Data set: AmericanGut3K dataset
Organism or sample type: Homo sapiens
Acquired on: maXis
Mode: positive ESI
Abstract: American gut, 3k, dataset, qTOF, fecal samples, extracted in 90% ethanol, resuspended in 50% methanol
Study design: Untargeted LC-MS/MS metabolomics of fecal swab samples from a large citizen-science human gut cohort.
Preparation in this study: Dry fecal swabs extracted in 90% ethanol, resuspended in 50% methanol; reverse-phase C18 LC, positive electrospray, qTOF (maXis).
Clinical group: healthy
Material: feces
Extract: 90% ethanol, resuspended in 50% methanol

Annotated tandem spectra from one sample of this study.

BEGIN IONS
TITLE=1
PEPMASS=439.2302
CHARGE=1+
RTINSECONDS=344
439.2302 999 C21H36NaO8+ (precursor)
379.2097 146
319.1893 76
437.2476 75
380.2114 37
177.1627 32 C13H21+
135.1159 28 C10H15+
259.1676 21 C15H24NaO2+ (loss of C6H12O6)
121.1004 20 C9H13+
95.0823 19
119.0871 16
377.2359 15
107.0822 13
109.1022 11
423.3266 11
81.0681 11
133.0874 10
320.1895 10
END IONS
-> Likely formula C21H36O8 ([M+Na]+, ion C21H36NaO8+). Likely class: Carboxylic acids and derivatives. (p = 0.97)

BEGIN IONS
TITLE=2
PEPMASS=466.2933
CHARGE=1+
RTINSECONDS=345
325.2744 999 C20H37O3+ (loss of C2H8NO4P)
466.2976 372
326.2777 225
405.2479 155
449.2834 155
294.2809 149
133.0851 107 C6H13O3+
448.2878 103
458.1695 97
183.1750 95 C12H23O+
327.2342 95
89.0622 83
416.3867 79
126.0205 77
401.1640 67
435.1688 67
147.1151 65
349.1974 61
END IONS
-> Lipid: LPE 17:1 (C22H44NO7P, [M+H]+).

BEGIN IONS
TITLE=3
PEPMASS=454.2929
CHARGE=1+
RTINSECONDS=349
313.2734 999 C19H37O3+ (loss of C2H8NO4P)
454.2919 523 C21H45NO7P+ (precursor)
436.2827 246 C21H43NO6P+ (loss of H2O)
314.2773 162
282.2776 121 C18H36NO+ (loss of C3H9O6P)
393.2368 91 C19H38O6P+ (loss of C2H7NO)
394.2434 76
437.2853 69
452.2315 49
451.2309 46
216.0613 43 C5H15NO6P+
339.1375 39
315.2796 28
85.1006 25
107.0875 22
155.0088 21
263.2094 21
283.2814 20
END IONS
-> [M+H]+ of LPE 16:0, C21H44NO7P (rule-based lipid annotation).

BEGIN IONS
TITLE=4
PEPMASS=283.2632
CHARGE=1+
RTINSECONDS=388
247.2424 999 C18H31+ (loss of 2 H2O)
265.2525 946 C18H33O+ (loss of H2O)
83.0843 417 C6H11+
283.2641 407 C18H35O2+ (precursor)
139.1132 396
125.0951 365 C8H13O+ (loss of C10H22O)
167.1417 358 C11H19O+ (loss of C7H16O)
153.1264 351 C10H17O+ (loss of C8H18O)
149.1332 349 C11H17+ (loss of C7H18O2)
163.1473 338
97.1008 328 C7H13+ (loss of C11H22O2)
177.1630 322
135.1159 317 C10H15+ (loss of C8H20O2)
85.0995 314
111.0796 272 C7H11O+ (loss of C11H24O)
266.2559 265
191.1788 250
129.0910 240 C7H13O2+ (loss of C11H22)
END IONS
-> Ion formula C18H35O2+; adduct and structure open. (p = 1.00)

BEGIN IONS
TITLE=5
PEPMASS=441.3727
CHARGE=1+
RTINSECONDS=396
441.3720 999 C30H49O2+ (precursor)
423.3608 708 C30H47O+ (loss of H2O)
203.1787 270 C15H23+
424.3663 209
163.1473 186 C12H19+
219.1752 176 C15H23O+
161.1317 174 C12H17+
247.2053 148 C17H27O+ (loss of C13H22O)
221.1903 140 C15H25O+
217.1931 132
215.1774 128
187.1486 127 C14H19+
119.0845 117 C9H11+
95.0839 115
109.0998 115
177.1654 109
233.1889 102 C16H25O+
175.1497 101
END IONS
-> Ion formula C30H49O2+; adduct and structure open. (p = 1.00)

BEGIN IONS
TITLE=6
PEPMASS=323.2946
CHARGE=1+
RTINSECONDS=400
323.2937 999 C21H39O2+ (precursor)
287.2735 242 C21H35+ (loss of 2 H2O)
305.2825 160 C21H37O+ (loss of H2O)
109.1013 152 C8H13+
121.1006 130 C9H13+
81.0681 110
87.0430 110 C4H7O2+
107.0860 82 C8H11+
95.0838 81
321.2406 76
147.1152 75
306.2850 67
137.1337 59
133.0982 56
119.0853 52 C9H11+
191.1823 45
247.2423 44 C18H31+ (loss of C3H8O2)
175.1463 42
END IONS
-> Ion formula C21H39O2+; adduct and structure open. (p = 0.99)

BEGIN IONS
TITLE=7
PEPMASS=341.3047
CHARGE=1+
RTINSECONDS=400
323.2922 999 C21H39O2+ (loss of H2O)
121.0994 629
135.1156 567 C10H15+
287.2719 390 C21H35+ (loss of 3 H2O)
305.2831 358 C21H37O+ (loss of 2 H2O)
81.0687 354 C6H9+
95.0849 272 C7H11+
109.1002 260 C8H13+
123.1166 224 C9H15+
147.1173 215 C11H15+ (loss of C10H26O3)
205.1955 200
324.2950 176
111.1155 174
137.1306 167
87.0438 155 C4H7O2+
83.0865 151
93.0687 141 C7H9+
133.0982 132
END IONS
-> Likely formula C21H40O3 ([M+H]+, ion C21H41O3+). (p = 0.97).
Chance of each structure for C21H40O3 [M+H]+: henicosa-12,15-diene-1,2,4-triol, CCCCCC=CCC=CCCCCCCCC(O)CC(O)CO: 0.27 | henicosa-12,15-diene-1,2,3-triol, CCCCCC=CCC=CCCCCCCCCC(O)C(O)CO: 0.05 | something else: 0.68

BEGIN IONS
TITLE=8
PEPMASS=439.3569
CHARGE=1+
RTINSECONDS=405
439.3567 999 C30H47O2+ (precursor)
245.1902 379 C17H25O+ (loss of C13H22O)
421.3446 322 C30H45O+ (loss of H2O)
219.1750 185 C15H23O+
95.0842 178
139.1104 145 C9H15O+
409.3434 141 C29H45O+ (loss of CH2O)
149.1311 119 C11H17+
422.3473 119
195.1750 105 C13H23O+
273.2200 104 C19H29O+ (loss of C11H18O)
231.1753 95 C16H23O+
285.2191 91 C20H29O+ (loss of C10H18O)
135.1162 89 C10H15+
207.1748 82 C14H23O+
173.1325 82 C13H17+
175.1468 82 C13H19+
187.1477 75 C14H19+
END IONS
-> Ion formula C30H47O2+; adduct and structure open. (p = 1.00)

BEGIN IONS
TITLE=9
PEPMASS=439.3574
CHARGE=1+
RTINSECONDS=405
439.3572 999 C30H47O2+ (precursor)
245.1880 402 C17H25O+ (loss of C13H22O)
421.3497 322
95.0845 228 C7H11+
219.1717 204
409.3489 201
149.1315 155 C11H17+
195.1733 130 C13H23O+
273.2234 122
239.1496 118
173.1311 117 C13H17+
135.1161 113 C10H15+
175.1473 107 C13H19+
381.3143 106 C27H41O+ (loss of C3H6O)
193.1578 97 C13H21O+
285.2210 95 C20H29O+ (loss of C10H18O)
111.0798 88 C7H11O+
159.1171 88 C12H15+
END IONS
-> Ion formula C30H47O2+; adduct and structure open. (p = 1.00)

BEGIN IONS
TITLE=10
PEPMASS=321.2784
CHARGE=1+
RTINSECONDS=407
321.2790 999 C21H37O2+ (precursor)
95.0847 179 C7H11+
81.0693 143 C6H9+
113.0598 110 C6H9O2+
87.0426 63
81.0319 48
109.0978 40
135.1167 40 C10H15+ (loss of C11H22O2)
121.0999 39 C9H13+
79.0530 39 C6H7+
123.1159 38 C9H15+ (loss of C12H22O2)
93.0696 36 C7H9+
105.0685 34
97.0636 31 C6H9O+
303.2682 31 C21H35O+ (loss of H2O)
91.0516 29
137.1301 27
88.0468 26
END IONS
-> Ion formula C21H37O2+; adduct and structure open. (p = 1.00)

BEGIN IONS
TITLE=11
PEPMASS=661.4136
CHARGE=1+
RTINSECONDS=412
661.4141 999 C32H62NaO12+ (precursor)
603.4062 115
604.4110 33
255.2323 27 C16H31O2+
256.2341 15
525.3370 12 C27H50NaO8+ (loss of C5H12O4)
605.4150 11
659.4330 11
451.2209 10
177.1140 9
95.0815 8
604.3500 8
658.4740 7
658.3870 7
89.0554 7
288.1644 7
375.1963 7 C16H32NaO8+
433.2093 6
END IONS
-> Likely formula C32H62O12 ([M+Na]+, ion C32H62NaO12+). (p = 0.91).
Chance of each structure for C32H62O12 [M+Na]+: CCCCCCCCCCCCCC(=O)OCCOCCOCCOCCOCCOCCOCCOCCOCC(=O)O (in silico): 0.23 | something else: 0.77

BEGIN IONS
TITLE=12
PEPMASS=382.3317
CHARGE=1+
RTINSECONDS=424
100.0751 999 C5H10NO+
382.3313 542 C23H44NO3+ (precursor)
109.1001 252 C8H13+
305.2827 250 C21H37O+ (loss of C2H7NO2)
287.2745 173 C21H35+ (loss of C2H9NO3)
123.1176 157 C9H15+
121.1008 145 C9H13+
161.1309 129
380.3168 129
149.1313 125 C11H17+
365.3028 120 C23H41O3+ (loss of NH3)
135.1200 100
97.0660 86
97.1003 84 C7H13+
191.1711 84
147.1155 82 C11H15+
137.1359 77
93.0693 75 C7H9+
END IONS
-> Ion formula C23H44NO3+; adduct and structure open. (p = 0.99)

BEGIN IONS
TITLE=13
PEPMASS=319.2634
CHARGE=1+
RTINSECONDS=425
85.0282 999 C4H5O2+
83.0843 448 C6H11+
147.1152 370
81.0691 362 C6H9+
113.0598 340 C6H9O2+
135.1158 291 C10H15+ (loss of C11H20O2)
145.1022 252
79.0526 213
133.0980 169
177.1261 159 C12H17O+ (loss of C9H18O)
121.1016 154 C9H13+ (loss of C12H22O2)
107.0844 152 C8H11+
137.1311 145
109.1021 137
301.2506 120 C21H33O+ (loss of H2O)
157.1015 113 C12H13+ (loss of C9H22O2)
123.1142 110
155.1414 108
END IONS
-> Ion formula C21H35O2+; adduct and structure open. (p = 0.99)

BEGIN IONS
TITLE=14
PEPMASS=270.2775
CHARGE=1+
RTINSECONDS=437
270.2789 999 C17H36NO+ (precursor)
228.2312 480 C14H30NO+ (loss of C3H6)
229.2346 41
230.2379 32
253.1114 24
203.8775 22
END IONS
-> Likely formula C17H35NO ([M+H]+, ion C17H36NO+). Likely class: Fatty Acyls. (p = 0.91)

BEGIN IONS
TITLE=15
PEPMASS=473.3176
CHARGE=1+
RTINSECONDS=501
473.3191 999 C29H46O3P+ (precursor)
361.1933 782 C21H30O3P+ (loss of C8H16)
417.2547 710 C25H38O3P+ (loss of C4H8)
249.0675 390 C13H14O3P+
305.1298 325 C17H22O3P+ (loss of C12H24)
418.2559 179
362.1963 169
471.3330 69
306.1322 51
173.0327 49
250.0741 48
98.9837 48
311.2961 25
83.0850 22
419.2598 20
403.9546 18
411.3454 17
175.0937 17
END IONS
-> Likely formula C29H45O3P ([M+H]+, ion C29H46O3P+). Likely class: Benzene and substituted derivatives. (p = 0.92).
Chance of each structure for C29H45O3P [M+H]+: CC(C)(C)c1ccc(OP(C)(=O)Oc2ccc(C(C)(C)C)cc2C(C)(C)C)c(C(C)(C)C)c1: 0.25 | bis(2,4-ditert-butylphenyl) methyl phosphite, COP(Oc1ccc(C(C)(C)C)cc1C(C)(C)C)Oc1ccc(C(C)(C)C)cc1C(C)(C)C: 0.14 | Cc1cc(C(C)(C)C)c(OP(O)Oc2ccc(C(C)(C)C)cc2C(C)(C)C)c(C(C)(C)C)c1: 0.11 | something else: 0.50

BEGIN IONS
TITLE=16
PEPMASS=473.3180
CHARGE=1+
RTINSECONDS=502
361.1927 999 C21H30O3P+ (loss of C8H16)
473.3189 814 C29H46O3P+ (precursor)
417.2545 745 C25H38O3P+ (loss of C4H8)
249.0674 697 C13H14O3P+
305.1306 530 C17H22O3P+ (loss of C12H24)
362.1951 365
418.2556 190
471.3271 110
173.0342 89
306.1346 79
250.0667 50
419.2589 49
305.0746 36
363.2060 33
147.1187 27
229.1017 26
433.2920 25
219.8750 21
END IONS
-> Likely formula C29H45O3P ([M+H]+, ion C29H46O3P+). Likely class: Benzene and substituted derivatives. (p = 0.92).
Chance of each structure for C29H45O3P [M+H]+: CC(C)(C)c1ccc(OP(C)(=O)Oc2ccc(C(C)(C)C)cc2C(C)(C)C)c(C(C)(C)C)c1: 0.25 | bis(2,4-ditert-butylphenyl) methyl phosphite, COP(Oc1ccc(C(C)(C)C)cc1C(C)(C)C)Oc1ccc(C(C)(C)C)cc1C(C)(C)C: 0.14 | Cc1cc(C(C)(C)C)c(OP(O)Oc2ccc(C(C)(C)C)cc2C(C)(C)C)c(C(C)(C)C)c1: 0.11 | something else: 0.50

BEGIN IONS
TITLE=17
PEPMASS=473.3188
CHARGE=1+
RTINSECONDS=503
361.1929 999 C21H30O3P+ (loss of C8H16)
473.3195 926 C29H46O3P+ (precursor)
249.0686 457
305.1313 432 C17H22O3P+ (loss of C12H24)
417.2538 401 C25H38O3P+ (loss of C4H8)
418.2616 233 C25H39O3P+•
471.3296 232
362.1951 207
306.1307 133
98.9821 87
111.1118 55
125.1329 52 C9H17+
419.2298 51
116.9920 44
417.3368 44
213.0071 42
149.1380 41
311.2883 41
END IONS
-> Likely formula C29H45O3P ([M+H]+, ion C29H46O3P+). Likely class: Benzene and substituted derivatives. (p = 0.90).
Chance of each structure for C29H45O3P [M+H]+: CC(C)(C)c1ccc(OP(C)(=O)Oc2ccc(C(C)(C)C)cc2C(C)(C)C)c(C(C)(C)C)c1: 0.25 | bis(2,4-ditert-butylphenyl) methyl phosphite, COP(Oc1ccc(C(C)(C)C)cc1C(C)(C)C)Oc1ccc(C(C)(C)C)cc1C(C)(C)C: 0.14 | Cc1cc(C(C)(C)C)c(OP(O)Oc2ccc(C(C)(C)C)cc2C(C)(C)C)c(C(C)(C)C)c1: 0.11 | something else: 0.50
